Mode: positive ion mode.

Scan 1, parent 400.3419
85.0274 [16] C4H5O2+; 126.0417 [2]; 137.0617 [2]; 157.0347 [2]; 158.9699 [2]; 192.8905 [2]; 235.1150 [2]; 239.2289 [3]; 254.0657 [3]; 255.0978 [3]; 259.9878 [3]; 282.0239 [2]; 283.2657 [2]; 299.1613 [3]; 317.0175 [2]; 321.2034 [2]; 323.1673 [2]; 324.0518 [2]; 332.2216 [2]; 341.2654 [4]; 342.2665 [3]; 343.9644 [2]; 360.7219 [2]; 377.7406 [2]; 378.2460 [2]; 390.0741 [2]; 394.6633 [2]; 400.3410 [100] C23H46NO4+ precursor
ID: Level 3: CAR 16:0 | C23H45NO4 | [M+H]+. RT 294 s.

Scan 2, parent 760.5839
124.9980 [4]; 184.0727 [100] C5H15NO4P+; 186.0782 [4]; 460.7174 [3]; 757.5743 [5]; 760.5823 [50] C42H83NO8P+ precursor
ID: PC 34:1, C42H82NO8P, [M+H]+; phosphatidylcholine by its class-specific fragments. Sum composition; the individual chains are not resolved. RT 360 s.

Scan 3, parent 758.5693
124.9990 [4]; 184.0726 [100] C5H15NO4P+; 185.0768 [6]; 758.5700 [50] C42H81NO8P+ precursor
ID: phosphatidylcholine; PC 34:2; C42H80NO8P; [M+H]+. Only the total of carbons and double bonds is known. RT 485 s.

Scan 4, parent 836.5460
133.0966 [10]; 184.0723 [60]; 267.2165 [8]; 345.7087 [8]; 370.8744 [8]; 387.4252 [8]; 575.5028 [9] C37H67O4+; 577.5179 [38] C37H69O4+; 619.8047 [9]; 632.8094 [9]; 639.9493 [12]; 644.0328 [7]; 649.5229 [13]; 651.0479 [8]; 651.5354 [100]; 652.4637 [8]; 652.5343 [33]; 653.5466 [22] C43H73O4+; 653.7003 [7]; 655.2394 [10]; 655.5588 [17]; 657.6406 [9]; 788.6896 [8]; 808.0059 [15]; 821.6818 [8]; 833.5874 [10]; 834.5116 [9]; 836.5352 [30] C46H79NO10P+ precursor
ID: Level 3: PS 40:6 | C46H78NO10P | [M+H]+. Sum composition; the individual chains are not resolved. RT 349 s.

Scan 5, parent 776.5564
95.0848 [7] C7H11+; 105.0711 [9]; 109.0993 [6]; 121.1023 [6]; 132.0883 [8]; 133.0987 [6]; 184.0741 [100] C12H10NO+; 185.0705 [7]; 339.2857 [7]; 385.2712 [58]; 386.2766 [26]; 392.2922 [27]; 393.2883 [7]; 483.2564 [6]; 508.2912 [8]; 511.7498 [5]; 589.5561 [7]; 591.5216 [5]; 604.5708 [8]; 635.5303 [16]; 636.5311 [6]; 666.7863 [6]; 713.4288 [5]; 773.5150 [5]; 773.6283 [5]; 774.5134 [6]; 774.5762 [6]; 776.5566 [51] C45H79NO7P+ precursor
ID: Composition C45H79NO7P+; not identified further. RT 446 s.

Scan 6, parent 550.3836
104.1061 [20] C5H14NO+; 110.0166 [6]; 124.9995 [7] C2H6O4P+; 151.1100 [6]; 176.9864 [6]; 184.0730 [100] C5H15NO4P+; 195.0097 [7]; 239.9381 [5]; 289.0999 [8]; 329.2650 [5]; 341.3050 [15] C21H41O3+; 367.3161 [14]; 370.8104 [5]; 381.2923 [10]; 381.3297 [6]; 389.2035 [10]; 392.2978 [5]; 414.8825 [6]; 419.2484 [6]; 443.2528 [7]; 461.2663 [33]; 462.2752 [9]; 463.2642 [10]; 473.0810 [6]; 534.3126 [7]; 547.3598 [8]; 548.2898 [58]; 550.3860 [73] C28H57NO7P+ precursor
ID: lysophosphatidylcholine; LPC 20:1; C28H56NO7P; [M+H]+. The chain is known only by its carbons and double bonds. RT 350 s.

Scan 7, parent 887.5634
184.0730 [5]; 283.0214 [6]; 341.3053 [17] C21H41O3+; 342.3102 [7]; 623.4990 [7]; 624.5054 [7]; 625.5075 [6]; 627.5355 [100] C41H71O4+; 628.5373 [53] C41H72O4+•; 629.5536 [18]; 630.5347 [4]; 883.5201 [3]; 884.5240 [6]; 885.5437 [7]
ID: Ion C47H84O13P+, likely [M+H]+ of C47H83O13P; structure open. Class: Glycerophospholipids. RT 501 s.

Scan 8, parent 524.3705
124.9999 [5] C2H6O4P+; 184.0724 [100] C5H15NO4P+; 185.0763 [7]; 341.3046 [46] C21H41O3+; 342.3075 [10]; 524.3707 [67] C26H55NO7P+ precursor
ID: Composition C26H55NO7P+; not identified further. Class: Glycerophospholipids. RT 312 s.

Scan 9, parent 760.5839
184.0724 [100] C5H15NO4P+; 185.0775 [10]; 757.5616 [4]; 758.5634 [5]; 760.5842 [50] C42H83NO8P+ precursor
ID: Lipid: PC 34:1 (C42H82NO8P, [M+H]+). RT 382 s.

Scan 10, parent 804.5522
124.9988 [3]; 146.9805 [19]; 184.0727 [100] C5H15NO4P+; 185.0752 [4]; 599.4923 [3]; 621.4897 [13] C44H63NO+•; 622.4852 [6]; 625.5247 [6]; 659.2863 [4]; 745.4769 [12] C43H70O8P+ loss of C3H9N; 746.4803 [8]; 804.5525 [34] C46H79NO8P+ precursor
ID: [M+H]+ of PC 38:7, C46H78NO8P. RT 462 s.

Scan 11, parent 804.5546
86.0952 [5] C5H12N+; 124.9987 [4]; 146.9827 [9] C4H4O4P+; 184.0726 [100] C5H15NO4P+; 185.0715 [5]; 621.4899 [4]; 623.4851 [5]; 625.5128 [5]; 745.4731 [6]; 747.4941 [5] C43H72O8P+ loss of C3H7N; 748.4948 [4]; 804.5493 [22] C46H79NO8P+ precursor
ID: [M+H]+ of PC 38:7, C46H78NO8P. RT 546 s.

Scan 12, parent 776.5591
81.0690 [4] C6H9+; 97.1021 [3]; 105.0683 [4]; 119.0851 [8] C9H11+; 124.9986 [5] C2H6O4P+; 146.9819 [9]; 149.1313 [4] C11H17+; 166.0689 [3]; 184.0723 [100] C5H15NO4P+; 185.0741 [5]; 246.9335 [3]; 307.2957 [6]; 339.2819 [3]; 385.2771 [44]; 386.2815 [8]; 387.3145 [4]; 392.2907 [10] C20H43NO4P+; 393.2831 [4]; 508.2709 [5]; 591.5333 [3]; 597.4888 [5]; 635.5619 [4]; 636.5531 [4]; 693.9632 [5]; 774.5147 [3]; 774.5620 [8]; 774.6122 [4]; 776.5511 [26] C45H79NO7P+ precursor
ID: Composition C45H79NO7P+; not identified further. RT 477 s.

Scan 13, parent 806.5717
124.9994 [4]; 127.1449 [3]; 184.0715 [100] C9H12O4+•; 185.0758 [7]; 341.2915 [3]; 804.5497 [15]; 806.5667 [12] C46H81NO8P+ precursor
ID: phosphatidylcholine; PC 38:6; C46H80NO8P; [M+H]+. Sum composition; the individual chains are not resolved. RT 386 s.

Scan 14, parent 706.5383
124.9980 [6]; 184.0728 [100] C5H15NO4P+; 185.0776 [6]; 703.5748 [15]; 704.5686 [8]; 706.5457 [18]
ID: PC 30:0, C38H76NO8P, [M+H]+; phosphatidylcholine by its class-specific fragments. RT 511 s.

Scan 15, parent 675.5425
125.0042 [3]; 184.0726 [100] C5H15NO4P+; 185.0755 [4]; 186.0791 [4]; 673.5035 [3]; 675.5431 [39] C37H76N2O6P+ precursor
ID: sphingomyelin; SM 32:1;O2; C37H75N2O6P; [M+H]+. RT 542 s.

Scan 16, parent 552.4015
85.1028 [3]; 86.0958 [8] C5H12N+; 104.1061 [15] C5H14NO+; 125.0001 [3] C2H6O4P+; 125.0336 [4]; 133.9680 [4]; 163.0144 [3] C5H8O4P+; 165.0878 [3]; 181.0305 [3]; 184.0343 [3]; 184.0724 [61] C5H15NO4P+; 185.0774 [6]; 258.1006 [5]; 301.2643 [3]; 371.2567 [4]; 385.2735 [3]; 414.7679 [3]; 437.9230 [3]; 470.2888 [3]; 484.7615 [3]; 486.7212 [3]; 487.1842 [3]; 502.2441 [3]; 527.0008 [4]; 527.4971 [5]; 534.3906 [4] C28H57NO6P+ loss of H2O; 548.9928 [3]; 552.3987 [100] C28H59NO7P+ precursor
ID: Level 3: LPC 20:0 | C28H58NO7P | [M+H]+. Branching and the place of the chain on the backbone are not determined. RT 394 s.

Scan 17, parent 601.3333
155.0116 [8]; 261.0358 [4]; 335.0739 [4]; 341.3043 [100] C21H41O3+; 342.3073 [20]; 421.2665 [4]; 565.3201 [6]; 583.3232 [22] C27H52O11P+ loss of H2O; 584.3247 [7]
ID: [M+H]+ of LPI 18:0, C27H53O12P. RT 327 s.

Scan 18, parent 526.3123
184.0722 [44] C5H15NO4P+; 267.2654 [3]; 341.3041 [100] C21H41O3+; 342.3076 [22]; 524.3696 [13]; 526.3171 [5] C24H49NO9P+ precursor
ID: [M+H]+ of LPS 18:0, C24H48NO9P. RT 311 s.

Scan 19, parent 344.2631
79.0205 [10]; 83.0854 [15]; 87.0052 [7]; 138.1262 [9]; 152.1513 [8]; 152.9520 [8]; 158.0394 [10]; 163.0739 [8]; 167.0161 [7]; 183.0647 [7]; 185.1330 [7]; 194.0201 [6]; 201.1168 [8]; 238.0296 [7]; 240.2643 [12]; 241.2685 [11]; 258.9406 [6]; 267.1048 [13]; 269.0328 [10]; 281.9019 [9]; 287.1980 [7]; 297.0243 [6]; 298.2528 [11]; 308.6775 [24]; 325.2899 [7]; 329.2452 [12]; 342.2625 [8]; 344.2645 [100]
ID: Unknown. RT 345 s.

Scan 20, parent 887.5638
95.0856 [4]; 119.0857 [4] C9H11+; 147.1152 [4]; 161.1338 [4]; 217.1598 [4]; 267.2620 [3]; 283.0182 [10]; 341.3037 [22] C21H41O3+; 395.3163 [5]; 623.5054 [5] C34H71O9+; 624.5145 [3]; 625.5208 [11]; 626.5285 [7]; 627.3914 [4]; 627.4235 [5] C31H64O10P+; 627.5353 [100] C41H71O4+; 628.1365 [3]; 628.5378 [39]; 629.5485 [20] C41H73O4+; 630.5552 [6]; 885.5453 [8]; 887.5546 [5] C47H84O13P+ precursor
ID: Ion C47H84O13P+, likely [M+H]+ of C47H83O13P; structure open. RT 468 s.

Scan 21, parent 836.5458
123.1159 [4]; 124.9978 [5]; 137.1300 [4]; 184.0732 [100]; 185.0765 [10]; 189.1227 [4]; 197.1311 [5] C15H17+; 283.0192 [5] C8H12O9P+; 341.2996 [4]; 354.3005 [6] C21H40NO3+; 385.2790 [7]; 552.2705 [4]; 573.4905 [6]; 575.5013 [5] C37H67O4+; 577.5168 [35] C37H69O4+; 578.5205 [14]; 579.5248 [6]; 650.5219 [6]; 651.5346 [92] C43H71O4+; 652.5378 [34]; 653.5484 [15] C43H73O4+; 654.5659 [7]; 655.5652 [17] C43H75O4+; 656.5775 [9]; 832.5854 [7]; 833.5839 [8]; 834.6020 [29]; 836.5456 [43] C46H79NO10P+ precursor
ID: PS 40:6, C46H78NO10P, [M+H]+; phosphatidylserine by its class-specific fragments. Sum composition; the individual chains are not resolved. RT 487 s.

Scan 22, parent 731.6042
124.9999 [4] C2H6O4P+; 184.0727 [100] C5H15NO4P+; 185.0777 [4]; 731.6060 [12] C41H84N2O6P+ precursor
ID: SM 36:1;O2, C41H83N2O6P, [M+H]+; sphingomyelin by its class-specific fragments. RT 551 s.

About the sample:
Sample origin: Mus musculus
MS platform: maXis
Project: CalTech murine model autism study
Tags: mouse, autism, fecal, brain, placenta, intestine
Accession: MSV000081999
